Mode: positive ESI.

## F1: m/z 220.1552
56.0497[25] [C3H6N+ loss of C8H12N4]
68.0494[32] [C4H6N+ loss of C7H12N4]
70.0650[28] [C4H8N+ loss of C7H10N4]
82.0650[18] [C5H8N+ loss of C6H10N4]
83.0603[23] [C4H7N2+ loss of C7H11N3]
85.0759[16] [C4H9N2+ loss of C7H9N3]
95.0602[47] [C5H7N2+ loss of C6H11N3]
97.0760[29] [C5H9N2+ loss of C6H9N3]
98.0711[18] [C4H8N3+ loss of C7H10N2]
109.0760[43] [C6H9N2+ loss of C5H9N3]
110.0712[38] [C5H8N3+ loss of C6H10N2]
111.0914[36] [C6H11N2+ loss of C5H7N3]
112.0868[37] [C5H10N3+ loss of C6H8N2]
121.0759[16] [C7H9N2+ loss of C4H9N3]
123.0914[20] [C7H11N2+ loss of C4H7N3]
124.0871[22] [C6H10N3+ loss of C5H8N2]
136.0868[40] [C7H10N3+ loss of C4H8N2]
137.0819[43] [C6H9N4+ loss of C5H9N]
137.1073[25] [C8H13N2+ loss of C3H5N3]
138.1025[26] [C7H12N3+ loss of C4H6N2]
161.0821[21] [C8H9N4+ loss of C3H9N]
162.1021[30] [C9H12N3+ loss of C2H6N2]
177.1127[33]
178.1081[35] [C8H12N5+ loss of C3H6]
179.0926[31]
179.1291[27] [C9H15N4+ loss of C2H3N]
203.1296[36] [C11H15N4+ loss of NH3]
220.1554[100] [C11H18N5+ (precursor)]
ID: Composition C11H18N5+; not identified further. This ion alone may not settle the call. Observed at 313 s.

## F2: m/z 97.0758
54.0341[2] [C3H4N+ loss of C2H5N]
56.0497[25] [C3H6N+ loss of C2H3N]
57.0575[3]
68.0495[2] [C4H6N+ loss of CH3N]
69.0447[2] [C3H5N2+ loss of C2H4]
70.0651[17] [C4H8N+ loss of HCN]
80.0494[7] [C5H6N+ loss of NH3]
82.0524[5]
97.0759[100] [C5H9N2+ (precursor)]
ID: Composition C5H9N2+; not identified further. Observed at 314 s.

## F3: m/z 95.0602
54.0341[26] [C3H4N+ loss of C2H3N]
55.0420[1]
66.0339[1] [C4H4N+ loss of CH3N]
67.0291[1] [C3H3N2+ loss of C2H4]
67.0543[5]
68.0495[27] [C4H6N+ loss of HCN]
78.0338[6] [C5H4N+ loss of NH3]
95.0603[100] [C5H7N2+ (precursor)]
ID: Composition C5H7N2+; not identified further. Observed at 315 s.

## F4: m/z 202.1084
54.0340[4] [C3H4N+ loss of C7H8N4]
68.0494[6] [C4H6N+ loss of C6H6N4]
79.0290[10] [C4H3N2+ loss of C6H9N3]
81.0446[8] [C4H5N2+ loss of C6H7N3]
93.0446[14] [C5H5N2+ loss of C5H7N3]
95.0601[8] [C5H7N2+ loss of C5H5N3]
107.0602[8] [C6H7N2+ loss of C4H5N3]
119.0606[7] [C7H7N2+ loss of C3H5N3]
120.0554[34] [C6H6N3+ loss of C4H6N2]
121.0633[11] [C6H7N3+•]
122.0710[8] [C6H8N3+ loss of C4H4N2]
132.0553[5] [C7H6N3+ loss of C3H6N2]
134.0711[23] [C7H8N3+ loss of C3H4N2]
143.1064[7]
148.0867[5] [C8H10N3+ loss of C2H2N2]
161.0819[100] [C8H9N4+ loss of C2H3N]
162.0898[24] [C8H10N4+•]
175.0977[17] [C9H11N4+ loss of HCN]
179.0924[15]
185.0823[6] [C10H9N4+ loss of NH3]
202.1086[83] [C10H12N5+ (precursor)]
ID: Composition C10H12N5+; not identified further. Observed at 317 s.

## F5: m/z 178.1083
58.0653[10] [C3H8N+ loss of C5H4N4]
59.0606[7] [C2H7N2+ loss of C6H5N3]
68.0495[19] [C4H6N+ loss of C4H6N4]
69.0449[12] [C3H5N2+ loss of C5H7N3]
70.0651[12] [C4H8N+ loss of C4H4N4]
81.0447[7] [C4H5N2+ loss of C4H7N3]
83.0603[8] [C4H7N2+ loss of C4H5N3]
88.0214[22]
91.0539[13]
94.0649[7] [C6H8N+ loss of C2H4N4]
95.0602[41] [C5H7N2+ loss of C3H5N3]
96.0555[22] [C4H6N3+ loss of C4H6N2]
97.0760[8] [C5H9N2+ loss of C3H3N3]
109.0759[20] [C6H9N2+ loss of C2H3N3]
110.0711[58] [C5H8N3+ loss of C3H4N2]
111.0791[10]
111.0914[11] [C6H11N2+ loss of C2HN3]
112.0869[17] [C5H10N3+ loss of C3H2N2]
119.0490[15]
120.0555[11] [C6H6N3+ loss of C2H6N2]
132.0806[9]
135.0661[14] [C6H7N4+ loss of C2H5N]
136.0867[87] [C7H10N3+ loss of CH2N2]
137.0820[81] [C6H9N4+ loss of C2H3N]
138.0899[8]
151.0972[12] [C7H11N4+ loss of HCN]
161.0817[24] [C8H9N4+ loss of NH3]
178.1087[100] [C8H12N5+ (precursor)]
ID: Composition C8H12N5+; not identified further. Observed at 319 s.

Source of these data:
Organism or sample type: Mus musculus
Mass spectrometer: Q Exactive
Run details: material: colon contents; time: 89 days post infection; method: reverse phase C8, positive ESI, Q Exactive Plus, ddMS2; treatment: uninfected control
Study: Mice GIMap Large-Intestine Positive
